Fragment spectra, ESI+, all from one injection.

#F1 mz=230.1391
97.0654		29 "C6H9O+"
99.0446		59 "C5H7O2+"
107.0859		5 "C8H11+"
112.1125		10
130.1229		12
135.0807		7 "C9H11O+"
149.0963		19 "C10H13O+"
174.1127		34 "C8H16NO3+"
177.0912		29 "C11H13O2+"
195.1019		100 "C11H15O3+"
213.1123		54 "C11H17O4+"
230.1394		13 "precursor"
Annotation?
Ion formula C11H20NO4+; adduct and structure open. Likely class: Lactones. Confidence 1.00. tR 3.3 min.

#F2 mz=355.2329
81.0706		56 "C6H9+"
87.0448		31 "C4H7O2+"
89.0604		100 "C4H9O2+"
95.0498		12 "C6H7O+"
99.0811		74 "C6H11O+"
133.0862		86 "C6H13O3+"
137.0600		13 "C8H9O2+"
143.1068		55 "C8H15O2+"
149.0602		11 "C9H9O2+"
151.0969		12 "C6H15O4+"
153.0549		12 "C8H9O3+"
159.0812		11 "C11H11O+"
161.0965		12 "C11H13O+"
175.0757		16 "C11H11O2+"
175.1122		11 "C12H15O+"
177.0918		12 "C11H13O2+"
185.0964		11 "C13H13O+"
187.1128		13 "C13H15O+"
187.1336		26 "C10H19O3+"
189.0910		16 "C12H13O2+"
203.1074		14
217.0858		21
217.1229		11
231.1017		19
245.0819		12
245.1182		13
249.1128		11
259.0976		15
277.1084		19
291.1238		17
305.1040		12
309.1354		11
319.1184		13
323.1147		18
337.1295		21
338.1293		12
Annotation?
C16H35O8+; most likely C16H34O8 as [M+H]+. No structure assigned. Confidence 0.93. tR 3.3 min.

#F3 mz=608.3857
87.0449		13 "C4H7O2+"
89.0604		100 "C4H9O2+"
131.0709		6
133.0862		65 "C6H13O3+"
177.1125		19 "C8H17O4+"
591.3570		8
What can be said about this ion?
Formula C26H54O14, ion [M+NH4]+. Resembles HO-PEG13-OH (O(CCOCCOCCOCCO)CCOCCOCCOCCOCCOCCOCCOCCOCCO) but not peak for peak; possibly an isomer. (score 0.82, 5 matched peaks). tR 3.3 min.

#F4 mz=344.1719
99.0443		22 "C5H7O2+"
147.0808		19 "C10H11O+"
156.1382		24 "C9H18NO+"
161.0963		20 "C11H13O+"
175.0757		23 "C11H11O2+"
175.1122		21 "C12H15O+"
185.0963		18 "C13H13O+"
189.0909		30 "C12H13O2+"
203.0710		19
203.1070		36 "C13H15O2+"
217.0869		22 "C13H13O3+"
217.1220		21
219.1019		18 "C13H15O3+"
221.0815		24
221.1172		24 "C13H17O3+"
231.1016		45 "C14H15O3+"
235.0969		28 "C13H15O4+"
245.1177		33 "C15H17O3+"
249.0756		28 "C13H13O5+"
249.1130		40 "C14H17O4+"
259.0977		20 "C15H15O4+"
263.0926		33 "C14H15O5+"
263.1277		49 "C15H19O4+"
273.1127		21 "C16H17O4+"
277.0715		18
277.1077		33 "C15H17O5+"
281.1027		48 "C14H17O6+"
281.1388		29 "C15H21O5+"
291.0872		27
291.1235		66 "C16H19O5+"
295.0825		17
295.1187		25 "C15H19O6+"
309.0971		64
309.1337		100 "C16H21O6+"
327.1071		54
327.1450		43 "C16H23O7+"
Best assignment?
Ion formula C16H26NO7+; adduct and structure open. Confidence 0.99. tR 3.3 min.

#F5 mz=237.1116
91.0549		11 "C7H7+"
93.0704		18 "C7H9+"
105.0704		19 "C8H9+"
107.0860		24 "C8H11+"
109.0653		13 "C7H9O+"
119.0861		11 "C9H11+"
121.0648		16 "C8H9O+"
121.1014		20 "C9H13+"
123.0808		10 "C8H11O+"
124.0761		24
131.0856		19 "C10H11+"
133.1015		12 "C10H13+"
135.0443		87 "C8H7O2+"
135.0806		19 "C9H11O+"
139.0394		12 "C7H7O3+"
145.1016		19 "C11H13+"
149.0600		19 "C9H9O2+"
149.0963		36 "C10H13O+"
151.0756		10 "C9H11O2+"
151.1118		29 "C10H15O+"
153.0547		15 "C8H9O3+"
159.0814		17 "C11H11O+"
159.1173		15 "C12H15+"
163.0394		10 "C9H7O3+"
163.0755		18 "C10H11O2+"
163.1121		23 "C11H15O+"
173.0965		23 "C12H13O+"
177.0549		29 "C10H9O3+"
177.0912		100 "C11H13O2+"
191.0692		16
191.1066		47 "C12H15O2+"
195.0649		24
195.1020		21 "C11H15O3+"
219.0635		16
219.1006		31
237.1133		63 "precursor"
Identity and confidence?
Ion formula C13H17O4+; adduct and structure open. Confidence 1.00. tR 3.3 min.

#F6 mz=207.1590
79.0552		3
81.0706		6 "C6H9+"
91.0546		8 "C7H7+"
93.0705		4 "C7H9+"
95.0861		4
99.0809		8 "C6H11O+"
105.0703		7 "C8H9+"
107.0861		4 "C8H11+"
109.0654		3
115.0759		3
117.0914		52 "C6H13O2+"
119.0496		9
119.0857		9 "C9H11+"
121.1019		4
123.0810		3
131.1069		100 "C7H15O2+"
133.0650		6
133.1013		7
137.0961		3
147.0444		8
147.0804		12
147.1170		6
148.0759		4
149.0963		9
161.0602		4
161.0960		11
161.1334		5
164.0705		5
165.0548		4
165.0915		4
175.0394		8
179.0705		4
179.1071		6
189.0918		4
189.1278		4
192.0419		14
Which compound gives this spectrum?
C10H23O4+; most likely C10H22O4 as [M+H]+. No structure assigned. Likely class: Organooxygen compounds. Confidence 0.96. tR 3.4 min.

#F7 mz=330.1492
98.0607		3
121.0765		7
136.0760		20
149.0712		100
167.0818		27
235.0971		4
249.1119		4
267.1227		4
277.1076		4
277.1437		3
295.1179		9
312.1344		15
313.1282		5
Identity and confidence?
Not annotated. tR 3.4 min.

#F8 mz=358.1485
86.0971		24
173.0966		20 "C12H13O+"
175.0754		19 "C11H11O2+"
189.0912		21 "C12H13O2+"
191.1067		17 "C12H15O2+"
203.0713		19
203.1070		22 "C13H15O2+"
217.0868		36 "C13H13O3+"
217.1220		22
219.1020		23 "C13H15O3+"
221.0808		16 "C12H13O4+"
231.1017		31 "C14H15O3+"
233.1176		18 "C14H17O3+"
235.0968		34 "C13H15O4+"
245.0806		24 "C14H13O4+"
245.1176		20 "C15H17O3+"
249.1133		21 "C14H17O4+"
259.0971		18 "C15H15O4+"
259.1329		26
263.0923		35 "C14H15O5+"
263.1281		19 "C15H19O4+"
277.1080		47 "C15H17O5+"
277.1440		33
281.1029		22 "C14H17O6+"
287.1279		18
291.0871		21 "C15H15O6+"
291.1227		18
295.1185		50 "C15H19O6+"
295.1544		17
305.1026		51 "C16H17O6+"
305.1389		50
309.0984		25 "C15H17O7+"
323.1132		100 "C16H19O7+"
323.1499		59
341.1236		61 "C16H21O8+"
341.1605		23
Which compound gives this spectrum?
Ion formula C16H24NO8+; adduct and structure open. Confidence 1.00. tR 3.4 min.

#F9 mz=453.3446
83.0864		3 "C6H11+"
95.0499		3 "C6H7O+"
100.1127		20 "C6H14N+"
111.0446		5 "C6H7O2+"
119.0861		3 "C9H11+"
125.0599		4 "C7H9O2+"
128.0710		4 "C6H10NO2+"
135.0808		3 "C9H11O+"
137.0598		3 "C8H9O2+"
139.0757		3 "C8H11O2+"
139.0865		4 "C7H11N2O+"
153.0545		3 "C8H9O3+"
159.1169		3 "C12H15+"
167.0718		3 "C9H11O3+"
182.1546		7 "C11H20NO+"
185.0965		3 "C13H13O+"
187.0751		3
187.1115		3
189.0552		3 "C11H9O3+"
209.1652		25 "C12H21N2O+"
210.1494		24 "C12H20NO2+"
215.1065		3
221.0807		3
226.1916		11 "C12H24N3O+"
227.1068		3 "C15H15O2+"
326.2800		4 "C18H36N3O2+"
329.1028		3
329.1397		3
336.2289		12 "C18H30N3O3+"
375.1074		3
389.1617		3
403.1441		3
407.1341		3
418.1604		3
435.3338		40 "C24H43N4O3+"
453.3437		100 "precursor"
Identity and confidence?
Ion formula C24H45N4O4+; adduct and structure open. Likely class: Lactams. Confidence 1.00. tR 3.4 min.

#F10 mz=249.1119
105.0705		3 "C8H9+"
119.0858		3 "C9H11+"
128.0627		3 "C10H8+•"
129.0701		8 "C10H9+"
131.0858		15 "C10H11+"
133.0651		3 "C9H9O+"
133.1012		3 "C10H13+"
141.0701		3 "C11H9+"
143.0858		4 "C11H11+"
145.0649		4 "C10H9O+"
147.0804		3 "C10H11O+"
147.0918		3
157.0652		5 "C11H9O+"
157.1012		3 "C12H13+"
159.0807		23 "C11H11O+"
161.0601		3 "C10H9O2+"
161.0963		11 "C11H13O+"
171.0803		6 "C12H11O+"
175.0749		6
175.0869		10
175.1108		4
187.0756		16 "C12H11O2+"
189.0543		5
189.0912		14 "C12H13O2+"
189.1275		3
199.0747		3
203.0703		3 "C12H11O3+"
203.1068		6 "C13H15O2+"
203.1440		3
204.0786		11 "C12H12O3+•"
216.0794		3 "C13H12O3+•"
221.0806		3 "C12H13O4+"
221.1161		5
231.1009		13
231.1376		4
249.1119		100 "precursor"
Best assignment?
Ion formula C14H17O4+; adduct and structure open. Confidence 1.00. Possibly an in-source product of F8. tR 3.4 min.

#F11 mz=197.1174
81.0706		5 "C6H9+"
86.0971		6
91.0549		6 "C7H7+"
93.0705		13 "C7H9+"
95.0497		4 "C6H7O+"
95.0861		4 "C7H11+"
99.0446		4 "C5H7O2+"
105.0705		9 "C8H9+"
107.0861		38 "C8H11+"
109.0653		8 "C7H9O+"
109.1017		7 "C8H13+"
119.0860		8 "C9H11+"
121.0652		6 "C8H9O+"
123.0447		3 "C7H7O2+"
123.0809		6 "C8H11O+"
133.1014		42 "C10H13+"
135.1171		50 "C10H15+"
137.0601		15 "C8H9O2+"
137.0963		10 "C9H13O+"
151.0759		4 "C9H11O2+"
151.1119		10 "C10H15O+"
155.0704		3
161.0963		29 "C11H13O+"
165.0549		5
169.1226		4 "C10H17O2+"
179.1069		100 "C11H15O2+"
197.1165		75 "precursor"
Annotation?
Neutral formula C11H16O3 ([M+H]+); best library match Loliolide, SMILES CC1(C)CC(O)CC2(C)OC(=O)C=C12. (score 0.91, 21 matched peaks). tR 3.4 min.

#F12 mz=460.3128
81.0706		23 "C6H9+"
83.0864		3
87.0447		20 "C4H7O2+"
89.0604		100 "C4H9O2+"
99.0446		3
99.0810		41 "C6H11O+"
131.0706		4
133.0862		79 "C6H13O3+"
143.1069		35 "C8H15O2+"
151.0968		6 "C6H15O4+"
177.1125		15 "C8H17O4+"
187.1333		17 "C10H19O3+"
195.1229		10 "C8H19O5+"
231.1591		8 "C12H23O4+"
249.1699		6 "C12H25O5+"
293.1946		4
337.2222		5
379.1408		3
407.1311		4
425.1451		3
443.2856		37 "C20H43O10+"
What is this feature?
C20H46NO10+; most likely C20H42O10 as [M+NH4]+. No structure assigned. Likely class: Organooxygen compounds. Confidence 0.99. tR 3.4 min.

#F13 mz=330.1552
147.0804		15 "C10H11O+"
161.0962		24 "C11H13O+"
163.0755		15 "C10H11O2+"
165.0915		18 "C10H13O2+"
175.0753		22 "C11H11O2+"
175.1120		16 "C12H15O+"
179.1067		22 "C11H15O2+"
189.0913		30 "C12H13O2+"
191.1064		17
193.0864		17 "C11H13O3+"
199.1121		16 "C14H15O+"
203.1065		17 "C13H15O2+"
207.1019		33 "C12H15O3+"
217.0866		32 "C13H13O3+"
217.1227		38 "C14H17O2+"
221.0810		19 "C12H13O4+"
221.1174		27 "C13H17O3+"
231.1015		25 "C14H15O3+"
231.1371		20
235.0971		43 "C13H15O4+"
235.1326		16 "C14H19O3+"
238.1806		30
249.1128		48 "C14H17O4+"
253.1073		33 "C13H17O5+"
256.1909		86
263.0919		23 "C14H15O5+"
263.1272		21
267.1233		45 "C14H19O5+"
277.1078		47 "C15H17O5+"
277.1440		29
281.1025		30 "C14H17O6+"
295.1183		100 "C15H19O6+"
295.1543		41
312.2169		20
313.0916		16
313.1283		59 "C15H21O7+"
What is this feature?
Ion formula C15H24NO7+; adduct and structure open. Confidence 1.00. tR 3.5 min.

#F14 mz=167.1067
79.0549		15 "C6H7+"
81.0706		9 "C6H9+"
84.9604		21
91.0549		4 "C7H7+"
93.0705		16 "C7H9+"
95.0861		4
105.0704		12 "C8H9+"
107.0860		100 "C8H11+"
109.0652		27 "C7H9O+"
121.1015		31 "C9H13+"
131.0858		7 "C10H11+"
139.1119		4 "C9H15O+"
149.0963		48 "C10H13O+"
167.1068		26 "precursor"
What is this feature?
Ion formula C10H15O2+; adduct and structure open. Confidence 1.00. tR 3.5 min.

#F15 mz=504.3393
81.0706		15 "C6H9+"
87.0447		18 "C4H7O2+"
89.0604		100 "C4H9O2+"
99.0810		35 "C6H11O+"
131.0706		4
133.0862		83 "C6H13O3+"
143.1069		18 "C8H15O2+"
151.0966		5 "C6H15O4+"
177.1124		15 "C8H17O4+"
187.1331		11 "C10H19O3+"
195.1230		5 "C8H19O5+"
231.1593		5 "C12H23O4+"
239.1489		7 "C10H23O6+"
249.1697		4 "C12H25O5+"
487.3119		33 "C22H47O11+"
Best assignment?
C22H50NO11+; most likely C22H46O11 as [M+NH4]+. No structure assigned. Likely class: Organooxygen compounds. Confidence 1.00. tR 3.5 min.

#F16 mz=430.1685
89.0603		29 "C4H9O2+"
133.0863		24 "C6H13O3+"
189.0916		26 "C12H13O2+"
201.0912		23 "C13H13O2+"
219.1024		24 "C13H15O3+"
243.1021		25
247.0969		25 "C14H15O4+"
257.0809		24
257.1181		23 "C16H17O3+"
261.1120		31 "C15H17O4+"
271.0966		28 "C16H15O4+"
275.0920		31
285.1120		25 "C17H17O4+"
289.1077		45 "C16H17O5+"
289.1438		25 "C17H21O4+"
299.1285		25 "C18H19O4+"
303.1232		41 "C17H19O5+"
307.1187		29 "C16H19O6+"
317.1022		36 "C17H17O6+"
321.0976		27 "C16H17O7+"
321.1318		26
331.1180		37 "C18H19O6+"
335.1130		54 "C17H19O7+"
349.1287		67 "C18H21O7+"
349.1654		23
359.1495		23
363.1089		30 "C18H19O8+"
363.1451		23
367.1389		48 "C18H23O8+"
377.1207		56
377.1642		46
381.1222		30
395.0941		22
395.1344		100 "C19H23O9+"
395.1728		22
413.1462		46 "C19H25O10+"
What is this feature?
C19H28NO10+; most likely C19H24O10 as [M+NH4]+. No structure assigned. Confidence 0.94. tR 3.5 min.

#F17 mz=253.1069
79.0550		12 "C6H7+"
105.0705		10 "C8H9+"
107.0472		25
107.0861		12 "C8H11+"
109.0653		11 "C7H9O+"
119.0860		17 "C9H11+"
123.0808		15 "C8H11O+"
133.1014		23 "C10H13+"
135.0808		9 "C9H11O+"
137.0234		19 "C7H5O3+"
137.0965		9 "C9H13O+"
147.0807		16 "C10H11O+"
147.1171		16 "C11H15+"
149.0962		10 "C10H13O+"
151.0757		15 "C9H11O2+"
157.1016		9 "C12H13+"
161.0962		22 "C11H13O+"
163.1118		12 "C11H15O+"
165.0913		17 "C10H13O2+"
175.0758		16 "C11H11O2+"
175.1121		30 "C12H15O+"
177.0899		13
179.0704		10 "C10H11O3+"
179.1068		12 "C11H15O2+"
189.0914		18 "C12H13O2+"
189.1277		10
193.0502		12 "C10H9O4+"
193.0856		24
193.1222		16
203.1066		11
207.1019		83 "C12H15O3+"
217.1228		12
221.0789		12
235.0963		22 "C13H15O4+"
235.1325		21
253.1068		100 "precursor"
What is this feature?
Ion formula C13H17O5+; adduct and structure open. Confidence 0.99. Possibly an in-source product of F13. tR 3.5 min.

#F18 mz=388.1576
135.0811		23 "C9H11O+"
163.0753		25 "C10H11O2+"
179.0709		20 "C10H11O3+"
191.0706		25 "C11H11O3+"
191.1070		22 "C12H15O2+"
201.0920		25 "C13H13O2+"
203.1072		23 "C13H15O2+"
205.0864		28 "C12H13O3+"
215.1065		26 "C14H15O2+"
219.0659		24
219.1013		33 "C13H15O3+"
233.0807		34
233.1168		23
247.0968		40 "C14H15O4+"
257.1169		24
261.1114		29
265.1080		35 "C14H17O5+"
275.0939		34 "C15H15O5+"
275.1252		30
279.0875		25 "C14H15O6+"
279.1233		29 "C15H19O5+"
289.1074		27 "C16H17O5+"
289.1442		26
293.1025		58 "C15H17O6+"
307.1185		54 "C16H19O6+"
307.1548		38
311.1134		28 "C15H19O7+"
321.0974		45 "C16H17O7+"
321.1337		26
325.1286		59 "C16H21O7+"
335.1128		54 "C17H19O7+"
335.1498		49
339.1076		41 "C16H19O8+"
353.1234		100 "C17H21O8+"
353.1611		53
371.1328		32
Best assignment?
C17H26NO9+; most likely C17H22O9 as [M+NH4]+. No structure assigned. Likely class: Prenol lipids. Confidence 0.97. tR 3.5 min.

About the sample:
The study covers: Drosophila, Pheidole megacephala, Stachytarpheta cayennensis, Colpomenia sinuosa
MS platform: Q Exactive
Material: seawater dissolved organic matter
Method: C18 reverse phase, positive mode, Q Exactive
Latitude and longitude as deposited: 21.63 N, 158.05 W
Extract: methanol (100%)
Title: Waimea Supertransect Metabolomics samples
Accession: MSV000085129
